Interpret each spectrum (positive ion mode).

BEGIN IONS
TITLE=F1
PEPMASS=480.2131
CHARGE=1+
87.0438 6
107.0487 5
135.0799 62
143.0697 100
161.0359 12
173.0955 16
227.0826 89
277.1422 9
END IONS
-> Likely formula C25H31ClO6 ([M+NH4]+, ion C25H35ClNO6+). Likely class: Benzene and substituted derivatives. Elutes at 4.9 min.
Peaks:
  277.1422 C16H21O4+
  227.0826 C12H16ClO2+
  173.0955 C12H13O+
  161.0359 C7H10ClO2+
  143.0697 C7H11O3+
  135.0799 C9H11O+
  107.0487 C7H7O+
  87.0438 C4H7O2+
Structure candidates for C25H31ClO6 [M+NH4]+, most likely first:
  C=C(C)C(=O)OCC(O)COc1ccc(C(C)(C)c2ccc(OCC(O)CCl)cc2)cc1 (in silico) 0.19
  CC=CC(=O)OCC(O)COc1ccc(C(C)(C)c2ccc(OCC(O)CCl)cc2)cc1 (in silico) 0.04
  other 0.77

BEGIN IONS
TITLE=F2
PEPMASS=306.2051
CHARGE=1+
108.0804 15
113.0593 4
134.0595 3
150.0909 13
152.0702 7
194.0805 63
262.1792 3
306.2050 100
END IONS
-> Likely formula C18H27NO3 ([M+H]+, ion C18H28NO3+). Likely class: Benzene and substituted derivatives. Elutes at 5.4 min.
Peaks:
  306.2050 C18H28NO3+ precursor
  262.1792 C16H24NO2+ loss of C2H4O
  194.0805 C10H12NO3+ loss of C8H16
  152.0702 C8H10NO2+ loss of C10H18O
  150.0909 C9H12NO+ loss of C9H16O2
  134.0595 C8H8NO+ loss of C10H20O2
  113.0593 C6H9O2+ loss of C12H19NO
  108.0804 C7H10N+ loss of C11H18O3

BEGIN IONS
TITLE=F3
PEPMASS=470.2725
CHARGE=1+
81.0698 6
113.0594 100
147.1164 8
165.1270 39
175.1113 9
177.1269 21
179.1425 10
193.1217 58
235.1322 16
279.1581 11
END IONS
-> Likely formula C24H36O8 ([M+NH4]+, ion C24H40NO8+). Elutes at 5.0 min.
Peaks:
  279.1581 C16H23O4+ loss of C8H17NO4
  235.1322 C14H19O3+
  193.1217 C12H17O2+
  179.1425 C12H19O+
  177.1269 C12H17O+
  175.1113 C12H15O+
  165.1270 C11H17O+
  147.1164 C11H15+
  113.0594 C6H9O2+
  81.0698 C6H9+

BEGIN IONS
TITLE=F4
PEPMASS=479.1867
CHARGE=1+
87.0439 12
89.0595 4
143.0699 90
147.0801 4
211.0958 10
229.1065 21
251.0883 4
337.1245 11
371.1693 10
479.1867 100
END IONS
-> Likely formula C22H32O10 ([M+Na]+, ion C22H32NaO10+). Elutes at 4.7 min.
Peaks:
  479.1867 C22H32NaO10+ precursor
  371.1693 C18H27O8+ loss of C4H5NaO2
  337.1245 C15H22NaO7+ loss of C7H10O3
  251.0883 C11H16NaO5+
  229.1065 C11H17O5+
  211.0958 C11H15O4+
  147.0801 C10H11O+
  143.0699 C7H11O3+
  89.0595 C4H9O2+
  87.0439 C4H7O2+
Structure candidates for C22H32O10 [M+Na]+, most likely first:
  C=C(C)C(=O)OCC(O)COC(=O)C1CCCCC1C(=O)OCC(O)COC(=O)C(=C)C 0.08
  C=C(C)C(=O)OCC(O)COC(=O)C1CCC(C(=O)OCC(O)COC(=O)C(=C)C)CC1 0.04
  C=C(C)C(=O)OCC(O)COC(=O)C(=C)CC(C)(C)C(=O)OCC(O)COC(=O)C(=C)C 0.03
  other 0.85

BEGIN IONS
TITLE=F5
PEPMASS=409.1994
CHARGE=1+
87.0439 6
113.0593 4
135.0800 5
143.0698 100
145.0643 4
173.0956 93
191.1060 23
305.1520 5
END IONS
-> Tentative composition C25H29O5+. Elutes at 4.9 min.
Peaks:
  305.1520 C21H21O2+ loss of C4H8O3
  191.1060 C12H15O2+
  173.0956 C12H13O+
  145.0643 C10H9O+
  143.0698 C7H11O3+
  135.0800 C9H11O+
  113.0593 C6H9O2+
  87.0439 C4H7O2+
Structure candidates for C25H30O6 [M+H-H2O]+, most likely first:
  C=C(C)C(=O)OCC(O)COc1ccc(C(C)(C)c2ccc(OCC3CO3)cc2)cc1 0.10
  other 0.90

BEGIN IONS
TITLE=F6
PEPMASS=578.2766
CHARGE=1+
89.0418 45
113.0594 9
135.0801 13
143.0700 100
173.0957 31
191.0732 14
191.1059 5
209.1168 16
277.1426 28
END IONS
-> Likely formula C30H40O8S ([M+NH4]+, ion C30H44NO8S+). Likely class: Benzene and substituted derivatives. Elutes at 5.3 min.
Peaks:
  277.1426 C16H21O4+
  209.1168 C12H17O3+
  191.1059 C12H15O2+
  191.0732 C8H15O3S+
  173.0957 C12H13O+
  143.0700 C7H11O3+
  135.0801 C9H11O+
  113.0594 C6H9O2+
  89.0418 C4H9S+
Structure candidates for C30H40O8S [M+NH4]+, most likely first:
  C=C(C)C(=O)OCC(O)COc1ccc(C(C)(C)c2ccc(OCC(O)COC(=O)C(C)(C)SC)cc2)cc1 (in silico) 0.12
  other 0.88

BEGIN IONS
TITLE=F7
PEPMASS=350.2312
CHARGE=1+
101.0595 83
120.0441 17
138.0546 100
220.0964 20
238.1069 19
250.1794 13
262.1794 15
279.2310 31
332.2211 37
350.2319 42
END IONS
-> The ion is C20H32NO4+. Likely class: Benzene and substituted derivatives. Elutes at 5.5 min.
Peaks:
  350.2319 C20H32NO4+ precursor
  332.2211 C20H30NO3+ loss of H2O
  279.2310 C18H31O2+ loss of C2HNO2
  262.1794 C16H24NO2+ loss of C4H8O2
  250.1794 C15H24NO2+ loss of C5H8O2
  238.1069 C12H16NO4+ loss of C8H16
  220.0964 C12H14NO3+ loss of C8H18O
  138.0546 C7H8NO2+
  120.0441 C7H6NO+
  101.0595 C5H9O2+

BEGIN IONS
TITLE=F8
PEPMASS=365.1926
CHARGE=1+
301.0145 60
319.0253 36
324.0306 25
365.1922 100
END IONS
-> Not annotated. Elutes at 4.7 min.

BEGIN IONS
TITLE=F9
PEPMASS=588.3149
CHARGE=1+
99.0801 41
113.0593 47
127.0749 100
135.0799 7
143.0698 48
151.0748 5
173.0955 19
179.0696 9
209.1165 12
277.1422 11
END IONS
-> Likely formula C32H42O9 ([M+NH4]+, ion C32H46NO9+). Likely class: Benzene and substituted derivatives. Elutes at 5.0 min.
Peaks:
  277.1422 C16H21O4+
  209.1165 C12H17O3+
  179.0696 C10H11O3+
  173.0955 C12H13O+
  151.0748 C9H11O2+
  143.0698 C7H11O3+
  135.0799 C9H11O+
  127.0749 C7H11O2+
  113.0593 C6H9O2+
  99.0801 C6H11O+

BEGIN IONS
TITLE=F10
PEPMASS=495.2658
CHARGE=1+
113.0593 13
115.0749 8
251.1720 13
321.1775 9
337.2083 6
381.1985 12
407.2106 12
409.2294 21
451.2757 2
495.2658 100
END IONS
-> Likely formula C23H40N2O8 ([M+Na]+, ion C23H40N2NaO8+). Likely class: Carboxylic acids and derivatives. Elutes at 4.9 min.
Peaks:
  495.2658 C23H40N2NaO8+ precursor
  451.2757 C22H40N2NaO6+ loss of CO2
  409.2294 C19H34N2NaO6+ loss of C4H6O2
  381.1985 C17H30N2NaO6+ loss of C6H10O2
  337.2083 C16H30N2NaO4+ loss of C7H10O4
  321.1775 C15H26N2NaO4+ loss of C8H14O4
  251.1720 C12H24N2NaO2+
  115.0749 C6H11O2+
  113.0593 C6H9O2+
Structure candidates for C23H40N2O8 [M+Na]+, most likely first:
  C=C(C)C(=O)OCCOC(=O)NCC(C)CC(C)(C)CCNC(=O)OCCOC(=O)C(C)C (in silico) 0.09
  C=C(C)C(=O)OCCOC(=O)NCCC(C)CC(C)(C)CNC(=O)OCCOC(=O)C(C)C 0.08
  other 0.83

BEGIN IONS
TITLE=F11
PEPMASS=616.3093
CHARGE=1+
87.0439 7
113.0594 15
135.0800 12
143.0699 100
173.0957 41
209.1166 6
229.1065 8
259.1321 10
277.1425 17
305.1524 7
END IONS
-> Likely formula C33H42O10 ([M+NH4]+, ion C33H46NO10+). Likely class: Benzene and substituted derivatives. Elutes at 5.3 min.
Peaks:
  305.1524 C21H21O2+
  277.1425 C16H21O4+
  259.1321 C16H19O3+
  229.1065 C11H17O5+
  209.1166 C12H17O3+
  173.0957 C12H13O+
  143.0699 C7H11O3+
  135.0800 C9H11O+
  113.0594 C6H9O2+
  87.0439 C4H7O2+

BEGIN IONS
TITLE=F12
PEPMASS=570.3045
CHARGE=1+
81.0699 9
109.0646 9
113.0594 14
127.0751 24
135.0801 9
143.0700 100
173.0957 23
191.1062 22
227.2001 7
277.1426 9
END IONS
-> Likely formula C32H40O8 ([M+NH4]+, ion C32H44NO8+). Likely class: Benzene and substituted derivatives. Elutes at 5.5 min.
Peaks:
  277.1426 C16H21O4+
  227.2001 C14H27O2+
  191.1062 C12H15O2+
  173.0957 C12H13O+
  143.0700 C7H11O3+
  135.0801 C9H11O+
  127.0751 C7H11O2+
  113.0594 C6H9O2+
  109.0646 C7H9O+
  81.0699 C6H9+

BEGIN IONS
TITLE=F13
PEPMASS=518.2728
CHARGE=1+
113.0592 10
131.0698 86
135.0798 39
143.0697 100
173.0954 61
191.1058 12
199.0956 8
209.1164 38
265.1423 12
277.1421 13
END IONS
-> Likely formula C28H36O8 ([M+NH4]+, ion C28H40NO8+). Likely class: Benzene and substituted derivatives. Elutes at 4.9 min.
Peaks:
  277.1421 C16H21O4+
  265.1423 C15H21O4+
  209.1164 C12H17O3+
  199.0956 C10H15O4+
  191.1058 C12H15O2+
  173.0954 C12H13O+
  143.0697 C7H11O3+
  135.0798 C9H11O+
  131.0698 C6H11O3+
  113.0592 C6H9O2+
Structure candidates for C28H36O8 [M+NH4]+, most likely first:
  C=C(C)C(=O)OCC(O)COc1ccc(C(C)(C)c2ccc(OCC(O)COC(=O)CC)cc2)cc1 (in silico) 0.19
  C=CC(O)OCC(O)COc1ccc(C(C)(C)c2ccc(OCC(O)COC3OC3C=C)cc2)cc1 0.04
  other 0.77

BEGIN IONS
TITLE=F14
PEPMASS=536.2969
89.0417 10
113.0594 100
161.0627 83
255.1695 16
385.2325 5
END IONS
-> No annotation. Elutes at 5.1 min.

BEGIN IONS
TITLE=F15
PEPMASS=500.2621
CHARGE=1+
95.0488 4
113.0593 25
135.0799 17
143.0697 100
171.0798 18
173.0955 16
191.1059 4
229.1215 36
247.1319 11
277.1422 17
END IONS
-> Likely formula C28H34O7 ([M+NH4]+, ion C28H38NO7+). Likely class: Benzene and substituted derivatives. Elutes at 4.8 min.
Peaks:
  277.1422 C16H21O4+
  247.1319 C15H19O3+
  229.1215 C15H17O2+
  191.1059 C12H15O2+
  173.0955 C12H13O+
  171.0798 C12H11O+
  143.0697 C7H11O3+
  135.0799 C9H11O+
  113.0593 C6H9O2+
  95.0488 C6H7O+

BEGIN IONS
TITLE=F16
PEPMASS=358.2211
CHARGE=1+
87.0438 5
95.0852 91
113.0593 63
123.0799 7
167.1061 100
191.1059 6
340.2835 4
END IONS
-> Likely formula C18H28O6 ([M+NH4]+, ion C18H32NO6+). Likely class: Carboxylic acids and derivatives. Elutes at 4.9 min.
Peaks:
  191.1059 C12H15O2+ loss of C6H17NO4
  167.1061 C10H15O2+ loss of C8H17NO4
  123.0799 C8H11O+
  113.0593 C6H9O2+
  95.0852 C7H11+
  87.0438 C4H7O2+

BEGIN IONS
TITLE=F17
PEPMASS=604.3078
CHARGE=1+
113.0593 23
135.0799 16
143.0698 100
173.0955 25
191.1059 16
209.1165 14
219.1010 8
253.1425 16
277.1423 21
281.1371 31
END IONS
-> Likely formula C32H42O10 ([M+NH4]+, ion C32H46NO10+). Elutes at 4.7 min.
Peaks:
  281.1371 C15H21O5+
  277.1423 C16H21O4+
  253.1425 C14H21O4+
  219.1010 C13H15O3+
  209.1165 C12H17O3+
  191.1059 C12H15O2+
  173.0955 C12H13O+
  143.0698 C7H11O3+
  135.0799 C9H11O+
  113.0593 C6H9O2+
Structure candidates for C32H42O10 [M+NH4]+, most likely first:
  C=C(C)C(=O)OCC(O)COCC(O)COc1ccc(C(C)(C)c2ccc(OCC(O)COC(=O)C(=C)C)cc2)cc1 (in silico) 0.16
  other 0.84

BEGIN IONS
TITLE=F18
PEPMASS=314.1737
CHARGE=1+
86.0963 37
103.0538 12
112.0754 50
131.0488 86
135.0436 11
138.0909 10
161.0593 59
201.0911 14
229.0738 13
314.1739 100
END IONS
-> The ion is C19H24NO3+. Likely class: Benzodioxoles. Elutes at 4.7 min.
Peaks:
  314.1739 C19H24NO3+ precursor
  201.0911 C13H13O2+ loss of C6H11NO
  161.0593 C10H9O2+ loss of C9H15NO
  138.0909 C8H12NO+ loss of C11H12O2
  135.0436 C8H7O2+ loss of C11H17NO
  131.0488 C9H7O+ loss of C10H17NO2
  112.0754 C6H10NO+
  103.0538 C8H7+
  86.0963 C5H12N+

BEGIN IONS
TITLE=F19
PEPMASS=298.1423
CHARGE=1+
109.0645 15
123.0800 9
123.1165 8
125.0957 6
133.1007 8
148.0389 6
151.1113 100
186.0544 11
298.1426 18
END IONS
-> The ion is C18H20NO3+. Likely class: Isoindoles and derivatives. Elutes at 4.7 min.
Peaks:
  298.1426 C18H20NO3+ precursor
  186.0544 C11H8NO2+ loss of C7H12O
  151.1113 C10H15O+ loss of C8H5NO2
  148.0389 C8H6NO2+ loss of C10H14O
  133.1007 C10H13+ loss of C8H7NO3
  125.0957 C8H13O+ loss of C10H7NO2
  123.1165 C9H15+ loss of C9H5NO3
  123.0800 C8H11O+ loss of C10H9NO2
  109.0645 C7H9O+ loss of C11H11NO2

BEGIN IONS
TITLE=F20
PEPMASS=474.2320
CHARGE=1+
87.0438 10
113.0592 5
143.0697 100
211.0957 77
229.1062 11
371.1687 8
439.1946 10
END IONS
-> Likely formula C22H32O10 ([M+NH4]+, ion C22H36NO10+). Likely class: Carboxylic acids and derivatives. Elutes at 4.6 min.
Peaks:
  439.1946 C22H31O9+ loss of H2O + NH3
  371.1687 C18H27O8+ loss of C4H9NO2
  229.1062 C11H17O5+
  211.0957 C11H15O4+
  143.0697 C7H11O3+
  113.0592 C6H9O2+
  87.0438 C4H7O2+
Structure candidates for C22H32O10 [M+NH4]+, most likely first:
  C=C(C)C(=O)OCC(O)COC(=O)C1CCCCC1C(=O)OCC(O)COC(=O)C(=C)C 0.17
  C=C(C)C(=O)OCC(O)COC(=O)C1CCC(C(=O)OCC(O)COC(=O)C(=C)C)CC1 0.12
  C=C(C)C(=O)OCC(O)COC(=O)C(=C)CC(C)(C)C(=O)OCC(O)COC(=O)C(=C)C 0.09
  other 0.62

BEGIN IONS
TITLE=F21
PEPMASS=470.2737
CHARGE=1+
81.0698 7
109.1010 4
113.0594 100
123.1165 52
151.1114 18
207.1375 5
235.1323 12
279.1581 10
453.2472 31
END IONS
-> Likely formula C24H36O8 ([M+NH4]+, ion C24H40NO8+). Elutes at 5.6 min.
Peaks:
  453.2472 C24H37O8+ loss of NH3
  279.1581 C16H23O4+ loss of C8H17NO4
  235.1323 C14H19O3+
  207.1375 C13H19O2+
  151.1114 C10H15O+
  123.1165 C9H15+
  113.0594 C6H9O2+
  109.1010 C8H13+
  81.0698 C6H9+

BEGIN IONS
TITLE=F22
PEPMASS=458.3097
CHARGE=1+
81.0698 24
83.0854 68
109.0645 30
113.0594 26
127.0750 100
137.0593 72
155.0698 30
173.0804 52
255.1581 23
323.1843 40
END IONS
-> Likely formula C24H40O7 ([M+NH4]+, ion C24H44NO7+). Elutes at 5.4 min.
Peaks:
  255.1581 C14H23O4+
  173.0804 C8H13O4+
  155.0698 C8H11O3+
  137.0593 C8H9O2+
  127.0750 C7H11O2+
  113.0594 C6H9O2+
  109.0645 C7H9O+
  83.0854 C6H11+
  81.0698 C6H9+

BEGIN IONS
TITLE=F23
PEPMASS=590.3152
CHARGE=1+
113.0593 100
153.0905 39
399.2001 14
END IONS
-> Likely formula C28H44O12 ([M+NH4]+, ion C28H48NO12+). Likely class: Carboxylic acids and derivatives. Elutes at 4.9 min.
Peaks:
  399.2001 C20H31O8+ loss of C8H17NO4
  153.0905 C9H13O2+
  113.0593 C6H9O2+
Structure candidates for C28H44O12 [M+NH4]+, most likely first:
  C=C(C)C(=O)OCCOCCOCCOC(=O)C1CCC(C(=O)OCCOCCOCCOC(=O)C(=C)C)CC1 (in silico) 0.10
  other 0.90

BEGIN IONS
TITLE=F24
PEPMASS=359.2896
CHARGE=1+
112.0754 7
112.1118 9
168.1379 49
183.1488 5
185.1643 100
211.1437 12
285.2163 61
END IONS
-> Likely formula C19H38N2O4 ([M+H]+, ion C19H39N2O4+). Elutes at 5.4 min.
Peaks:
  285.2163 C15H29N2O3+ loss of C4H10O
  185.1643 C10H21N2O+ loss of C9H18O3
  183.1488 C10H19N2O+ loss of C9H20O3
  168.1379 C10H18NO+ loss of C9H21NO3
  112.1118 C7H14N+
  112.0754 C6H10NO+
Structure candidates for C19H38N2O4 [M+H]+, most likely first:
  butyl N-[9-(butoxycarbonylamino)nonyl]carbamate, CCCCOC(=O)NCCCCCCCCCNC(=O)OCCCC 0.24
  other 0.76

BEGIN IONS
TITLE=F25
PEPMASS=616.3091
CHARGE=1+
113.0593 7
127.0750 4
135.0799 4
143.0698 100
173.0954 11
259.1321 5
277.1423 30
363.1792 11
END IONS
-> Likely formula C33H42O10 ([M+NH4]+, ion C33H46NO10+). Likely class: Benzene and substituted derivatives. Elutes at 4.9 min.
Peaks:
  363.1792 C20H27O6+
  277.1423 C16H21O4+
  259.1321 C16H19O3+
  173.0954 C12H13O+
  143.0698 C7H11O3+
  135.0799 C9H11O+
  127.0750 C7H11O2+
  113.0593 C6H9O2+

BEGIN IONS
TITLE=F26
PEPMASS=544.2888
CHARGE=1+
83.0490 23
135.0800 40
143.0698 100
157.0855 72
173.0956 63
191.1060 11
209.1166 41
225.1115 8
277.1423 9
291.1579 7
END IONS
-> Likely formula C30H38O8 ([M+NH4]+, ion C30H42NO8+). Likely class: Benzene and substituted derivatives. Elutes at 5.1 min.
Peaks:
  291.1579 C17H23O4+
  277.1423 C16H21O4+
  225.1115 C12H17O4+
  209.1166 C12H17O3+
  191.1060 C12H15O2+
  173.0956 C12H13O+
  157.0855 C8H13O3+
  143.0698 C7H11O3+
  135.0800 C9H11O+
  83.0490 C5H7O+
Structure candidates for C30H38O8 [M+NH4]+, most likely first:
  C=C(C)C(=O)OCC(O)COc1ccc(C(C)(C)c2ccc(OCC(O)COC(=O)C(=C)CC)cc2)cc1 (in silico) 0.13
  other 0.87

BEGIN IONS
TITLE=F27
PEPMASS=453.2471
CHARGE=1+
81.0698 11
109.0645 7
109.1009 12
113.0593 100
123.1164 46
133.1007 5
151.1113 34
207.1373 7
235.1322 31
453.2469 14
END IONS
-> The ion is C24H37O8+. Elutes at 5.5 min.
Peaks:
  453.2469 C24H37O8+ precursor
  235.1322 C14H19O3+
  207.1373 C13H19O2+
  151.1113 C10H15O+
  133.1007 C10H13+
  123.1164 C9H15+
  113.0593 C6H9O2+
  109.1009 C8H13+
  109.0645 C7H9O+
  81.0698 C6H9+

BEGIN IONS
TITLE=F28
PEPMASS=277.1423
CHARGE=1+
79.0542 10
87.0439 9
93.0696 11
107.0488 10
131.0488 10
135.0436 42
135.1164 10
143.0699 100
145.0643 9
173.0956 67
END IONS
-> The ion is C16H21O4+. Elutes at 5.3 min.
Peaks:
  173.0956 C12H13O+ loss of C4H8O3
  145.0643 C10H9O+ loss of C6H12O3
  143.0699 C7H11O3+ loss of C9H10O
  135.1164 C10H15+ loss of C6H6O4
  135.0436 C8H7O2+ loss of C8H14O2
  131.0488 C9H7O+ loss of C7H14O3
  107.0488 C7H7O+ loss of C9H14O3
  93.0696 C7H9+ loss of C9H12O4
  87.0439 C4H7O2+ loss of C12H14O2
  79.0542 C6H7+ loss of C10H14O4

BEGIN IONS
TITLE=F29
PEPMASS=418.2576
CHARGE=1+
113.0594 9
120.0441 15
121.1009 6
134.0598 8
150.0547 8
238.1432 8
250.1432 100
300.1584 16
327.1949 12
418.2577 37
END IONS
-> The ion is C24H36NO5+. Elutes at 5.4 min.
Peaks:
  418.2577 C24H36NO5+ precursor
  327.1949 C21H27O3+ loss of C3H9NO2
  300.1584 C18H22NO3+ loss of C6H14O2
  250.1432 C14H20NO3+ loss of C10H16O2
  238.1432 C13H20NO3+ loss of C11H16O2
  150.0547 C8H8NO2+
  134.0598 C8H8NO+
  121.1009 C9H13+
  120.0441 C7H6NO+
  113.0594 C6H9O2+

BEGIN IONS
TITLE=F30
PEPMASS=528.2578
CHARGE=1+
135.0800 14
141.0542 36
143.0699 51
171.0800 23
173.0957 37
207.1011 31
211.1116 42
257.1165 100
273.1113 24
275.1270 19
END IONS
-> Likely formula C29H34O8 ([M+NH4]+, ion C29H38NO8+). Likely class: Benzene and substituted derivatives. Elutes at 5.4 min.
Peaks:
  275.1270 C16H19O4+
  273.1113 C16H17O4+
  257.1165 C16H17O3+
  211.1116 C15H15O+
  207.1011 C12H15O3+
  173.0957 C12H13O+
  171.0800 C12H11O+
  143.0699 C7H11O3+
  141.0542 C7H9O3+
  135.0800 C9H11O+

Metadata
Source: Homo sapiens
Instrument: Q Exactive
Material: tooth powder
Clinical group: no disease reported
Extract: methanol-water (1:1)
Method: C18 reverse phase, ESI positive, Q Exactive
Study: phase2 1000 teeth
Keywords: Teeth, Stains
Repository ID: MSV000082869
